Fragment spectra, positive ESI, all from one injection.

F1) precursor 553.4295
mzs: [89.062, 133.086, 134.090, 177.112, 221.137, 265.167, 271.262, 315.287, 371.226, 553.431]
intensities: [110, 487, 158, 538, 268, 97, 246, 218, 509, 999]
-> C29H61O9+; most likely C29H60O9 as [M+H]+. No structure assigned. Likely class: Organooxygen compounds. It comes off at 6.7 min.
Peaks:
- 133.086: C6H13O3+
- 177.112: C8H17O4+
- 221.137: C10H21O5+
- 265.167: C12H25O6+
- 271.262: C17H35O2+
- 315.287: C19H39O3+
- 371.226: C16H35O9+
- 553.431: C29H61O9+ precursor
Chance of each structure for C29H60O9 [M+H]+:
- 36% CCCCCCCCCCCCCOCCOCCOCCOCCOCCOCCOCCOCCO
- 5% CC(C)CCCCCCCCCCOCCOCCOCCOCCOCCOCCOCCOCCO
- 59% something else

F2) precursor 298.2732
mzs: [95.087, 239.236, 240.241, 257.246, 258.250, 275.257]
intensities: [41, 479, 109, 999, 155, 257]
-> Ion formula C18H36NO2+; adduct and structure open. It comes off at 7.6 min.
Peaks:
- 95.087: C7H11+
- 239.236: C16H31O+
- 257.246: C16H33O2+

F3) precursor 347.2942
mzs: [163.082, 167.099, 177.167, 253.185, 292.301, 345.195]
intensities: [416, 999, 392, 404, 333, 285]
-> No annotation. It comes off at 8.4 min.

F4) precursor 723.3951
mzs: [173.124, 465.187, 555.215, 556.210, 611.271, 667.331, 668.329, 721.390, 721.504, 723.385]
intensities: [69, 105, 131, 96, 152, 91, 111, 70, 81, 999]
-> Ion C39H48FN10O3+; neutral C39H47FN10O3, RDBE 21; structure open. It comes off at 8.5 min.
Peaks:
- 611.271: C31H32FN10O3+
- 667.331: C35H40FN10O3+
- 723.385: C39H48FN10O3+ precursor

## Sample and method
Source: Homo sapiens
Acquired on: maXis
Study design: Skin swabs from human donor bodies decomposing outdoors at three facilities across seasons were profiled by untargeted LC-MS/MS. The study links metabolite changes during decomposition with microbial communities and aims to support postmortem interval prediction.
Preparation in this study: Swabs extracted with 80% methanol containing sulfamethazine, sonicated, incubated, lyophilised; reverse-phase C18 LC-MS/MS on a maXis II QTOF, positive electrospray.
Sample: treatment: decomposition of donor body outdoors; extract: 80% methanol; method: reverse phase C18, positive ESI, maXis II; clinical group: deceased; material: skin swab
Data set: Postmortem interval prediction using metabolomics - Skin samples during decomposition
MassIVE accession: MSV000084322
